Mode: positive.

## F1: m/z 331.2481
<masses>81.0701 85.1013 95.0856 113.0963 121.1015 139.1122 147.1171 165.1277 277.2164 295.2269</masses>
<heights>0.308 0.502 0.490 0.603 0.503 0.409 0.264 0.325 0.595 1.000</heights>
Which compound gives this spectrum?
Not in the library, but it fragments like FA 18:1;O2 offset by +15.9949 = +O. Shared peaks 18, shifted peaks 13. That gives C18H34O5 ([M+H]+). Treat the relationship as a lead only. RT = 4.4 min

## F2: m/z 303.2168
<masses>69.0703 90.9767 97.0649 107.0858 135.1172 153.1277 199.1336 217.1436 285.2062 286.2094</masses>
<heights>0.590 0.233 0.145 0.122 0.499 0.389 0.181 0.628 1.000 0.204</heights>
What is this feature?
Fragment formulas: 285.2062 C16H29O4+, 217.1436 C11H21O4+, 69.0703 C5H9+. Ion C16H31O5+, likely [M+H]+ of C16H30O5; structure open. RT = 4.4 min.
Possible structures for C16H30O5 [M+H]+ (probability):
- CC(C)(CO)COC(=O)CCCCCCCCCC(=O)O (in silico) 0.18
- not listed 0.82

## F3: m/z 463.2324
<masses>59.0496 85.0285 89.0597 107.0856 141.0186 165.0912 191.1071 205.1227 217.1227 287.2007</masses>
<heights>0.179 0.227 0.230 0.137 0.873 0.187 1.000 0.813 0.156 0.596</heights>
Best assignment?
Main product ions: 205.1227 C13H17O2+, 191.1071 C12H15O2+, 141.0186 C6H5O4+. Composition C25H35O8+; not identified further. RT = 4.5 min

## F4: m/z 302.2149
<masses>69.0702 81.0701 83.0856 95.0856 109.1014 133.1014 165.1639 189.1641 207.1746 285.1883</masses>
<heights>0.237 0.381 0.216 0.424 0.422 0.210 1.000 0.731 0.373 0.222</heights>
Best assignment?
Ion formula probably C16H32NO2S+. RT = 4.5 min

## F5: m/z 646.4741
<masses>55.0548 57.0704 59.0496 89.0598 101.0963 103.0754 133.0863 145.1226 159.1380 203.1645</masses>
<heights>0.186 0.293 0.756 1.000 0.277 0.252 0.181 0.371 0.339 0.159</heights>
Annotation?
Ion C31H68NO12+, likely [M+NH4]+ of C31H64O12; structure open. Likely class: Organooxygen compounds. RT = 4.5 min

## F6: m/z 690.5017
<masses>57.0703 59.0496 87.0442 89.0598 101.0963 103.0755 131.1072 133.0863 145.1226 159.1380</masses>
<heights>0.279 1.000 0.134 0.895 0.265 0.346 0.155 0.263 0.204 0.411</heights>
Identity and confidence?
Ion C33H72NO13+, likely [M+NH4]+ of C33H68O13; structure open. Likely class: Organooxygen compounds. RT = 4.5 min

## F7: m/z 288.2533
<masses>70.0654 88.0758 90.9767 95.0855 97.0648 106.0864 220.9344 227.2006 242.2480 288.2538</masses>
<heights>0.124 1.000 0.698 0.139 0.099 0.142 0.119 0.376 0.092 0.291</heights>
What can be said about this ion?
[M+H]+ of C16H33NO3: Lauryl diethanolamide, CCCCCCCCCCCC(=O)N(CCO)CCO, or an isomer much like it. Likely class: Fatty Acyls. RT = 4.5 min.
Possible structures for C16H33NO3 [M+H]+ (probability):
- Lauryl diethanolamide, CCCCCCCCCCCC(=O)N(CCO)CCO 0.91
- not listed 0.09

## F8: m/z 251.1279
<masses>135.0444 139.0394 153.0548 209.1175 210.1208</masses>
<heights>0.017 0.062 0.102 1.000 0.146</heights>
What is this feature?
Main product ions: 209.1175 C12H17O3+, 153.0548 C8H9O3+, 139.0394 C7H7O3+. Composition C14H19O4+; not identified further. RT = 4.5 min.
Possible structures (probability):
- CCCCCc1oc(CCC(=O)O)c(C(=O)O)c1C as [M+H-H2O]+ 0.12
- (7-methoxy-2,2-dimethyl-3,4-dihydrochromen-6-yl) acetate, COc1cc2c(cc1OC(C)=O)CCC(C)(C)O2 as [M+H]+ 0.10
- not listed 0.78

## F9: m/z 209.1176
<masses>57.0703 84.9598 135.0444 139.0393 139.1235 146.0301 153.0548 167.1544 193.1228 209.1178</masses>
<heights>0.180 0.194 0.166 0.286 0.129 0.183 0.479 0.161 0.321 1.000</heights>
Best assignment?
Composition C12H17O3+; not identified further. RT = 4.5 min

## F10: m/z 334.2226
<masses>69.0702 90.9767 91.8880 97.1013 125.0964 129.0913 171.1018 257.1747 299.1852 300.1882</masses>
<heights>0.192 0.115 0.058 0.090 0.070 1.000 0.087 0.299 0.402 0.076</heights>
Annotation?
Ion C16H32NO6+, likely [M+NH4]+ of C16H28O6; structure open. Likely class: Fatty Acyls. RT = 4.5 min.
Possible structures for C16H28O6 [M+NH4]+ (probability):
- CC(=O)OCC(C)(C)COC(=O)CCCCCCCC(=O)O (in silico) 0.20
- not listed 0.80

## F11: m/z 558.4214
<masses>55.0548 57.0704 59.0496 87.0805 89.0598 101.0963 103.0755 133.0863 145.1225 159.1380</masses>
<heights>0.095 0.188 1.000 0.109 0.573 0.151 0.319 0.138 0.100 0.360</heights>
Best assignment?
Peaks explained: 159.1380 C9H19O2+, 103.0755 C5H11O2+, 89.0598 C4H9O2+, 59.0496 C3H7O+. Ion C27H60NO10+, likely [M+NH4]+ of C27H56O10; structure open. RT = 4.6 min

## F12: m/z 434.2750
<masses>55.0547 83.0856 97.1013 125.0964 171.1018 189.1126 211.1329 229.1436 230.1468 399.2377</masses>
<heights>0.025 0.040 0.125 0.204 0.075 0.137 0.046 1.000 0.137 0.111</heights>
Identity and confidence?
Ion C21H40NO8+, likely [M+NH4]+ of C21H36O8; structure open. RT = 4.6 min.
Possible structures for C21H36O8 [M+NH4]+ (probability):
- 9-[2-(8-carboxyoctanoyloxy)propoxy]-9-oxononanoic acid, CC(COC(=O)CCCCCCCC(=O)O)OC(=O)CCCCCCCC(=O)O 0.49
- O=C(O)CCCCCCCC(=O)OCCCOC(=O)CCCCCCCC(=O)O (in silico) 0.05
- not listed 0.46

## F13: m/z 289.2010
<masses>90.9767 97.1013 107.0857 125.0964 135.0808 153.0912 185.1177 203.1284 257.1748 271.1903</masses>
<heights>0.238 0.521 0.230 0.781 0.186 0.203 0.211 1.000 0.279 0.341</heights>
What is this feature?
Ion C15H29O5+, likely [M+H]+ of C15H28O5; structure open. Likely class: Fatty Acyls. RT = 4.6 min.
Possible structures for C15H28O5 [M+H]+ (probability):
- COC(=O)CCCCCCCC(=O)OCC(C)(C)CO (in silico) 0.11
- not listed 0.89

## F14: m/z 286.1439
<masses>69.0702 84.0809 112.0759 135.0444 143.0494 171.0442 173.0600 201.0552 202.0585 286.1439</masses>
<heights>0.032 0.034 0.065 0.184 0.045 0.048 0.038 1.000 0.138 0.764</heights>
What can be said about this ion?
Losses: C5H11N (piperidine) to 201.0552. Putatively Piperine (C17H19NO3, [M+H]+): O=C(C=CC=Cc1ccc2c(c1)OCO2)N1CCCCC1. (Alkaloids and derivatives). RT = 4.6 min

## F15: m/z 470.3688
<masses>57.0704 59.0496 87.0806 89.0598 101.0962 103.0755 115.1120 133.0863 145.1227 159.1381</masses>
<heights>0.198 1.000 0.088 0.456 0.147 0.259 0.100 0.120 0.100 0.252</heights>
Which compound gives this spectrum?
Ion C23H52NO8+, likely [M+NH4]+ of C23H48O8; structure open. Likely class: Organooxygen compounds. RT = 4.6 min.
Possible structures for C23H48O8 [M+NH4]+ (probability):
- CCCCOCCCOCCOCCOCCOCCOCCOCCOCCCC (in silico) 0.08
- CCCCCOCCOCCOCCOCCOCCOCCOCCOCCCC 0.04
- not listed 0.88

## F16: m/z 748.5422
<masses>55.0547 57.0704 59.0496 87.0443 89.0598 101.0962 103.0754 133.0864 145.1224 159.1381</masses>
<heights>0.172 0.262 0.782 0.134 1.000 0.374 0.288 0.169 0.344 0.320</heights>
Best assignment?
Fragments: 145.1224 C8H17O2+, 101.0962 C6H13O+, 89.0598 C4H9O2+, 59.0496 C3H7O+. Ion C36H78NO14+, likely [M+NH4]+ of C36H74O14; structure open. RT = 4.7 min

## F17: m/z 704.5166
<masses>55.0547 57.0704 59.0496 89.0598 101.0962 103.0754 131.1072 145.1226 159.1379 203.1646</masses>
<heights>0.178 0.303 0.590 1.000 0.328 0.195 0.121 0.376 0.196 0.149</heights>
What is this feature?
Fragments: 159.1379 C9H19O2+, 145.1226 C8H17O2+, 101.0962 C6H13O+, 89.0598 C4H9O2+, 59.0496 C3H7O+, 57.0704 C4H9+. Ion C34H74NO13+, likely [M+NH4]+ of C34H70O13; structure open. RT = 4.7 min

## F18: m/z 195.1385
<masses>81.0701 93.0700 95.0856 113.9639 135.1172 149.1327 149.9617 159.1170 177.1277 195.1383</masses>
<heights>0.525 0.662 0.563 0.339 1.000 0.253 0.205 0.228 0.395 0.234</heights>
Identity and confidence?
Composition C12H19O2+; not identified further. RT = 4.7 min

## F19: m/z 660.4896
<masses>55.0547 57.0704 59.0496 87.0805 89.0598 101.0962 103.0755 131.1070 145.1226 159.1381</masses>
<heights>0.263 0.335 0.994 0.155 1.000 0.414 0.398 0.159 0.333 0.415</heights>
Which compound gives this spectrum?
Ion C32H70NO12+, likely [M+NH4]+ of C32H66O12; structure open. Likely class: Organooxygen compounds. RT = 4.7 min

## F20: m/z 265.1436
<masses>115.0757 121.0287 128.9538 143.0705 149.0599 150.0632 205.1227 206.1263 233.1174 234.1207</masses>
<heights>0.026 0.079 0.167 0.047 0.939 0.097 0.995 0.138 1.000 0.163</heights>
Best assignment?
Ion C15H21O4+, likely [M+H]+ of C15H20O4; structure open. Likely class: Organooxygen compounds. RT = 4.8 min.
Possible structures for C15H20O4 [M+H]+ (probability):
- methyl 6-(4-ethoxyphenyl)-6-oxohexanoate, CCOc1ccc(C(=O)CCCCC(=O)OC)cc1 0.44
- not listed 0.56

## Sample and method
Species: Homo sapiens
MS platform: Q Exactive
Study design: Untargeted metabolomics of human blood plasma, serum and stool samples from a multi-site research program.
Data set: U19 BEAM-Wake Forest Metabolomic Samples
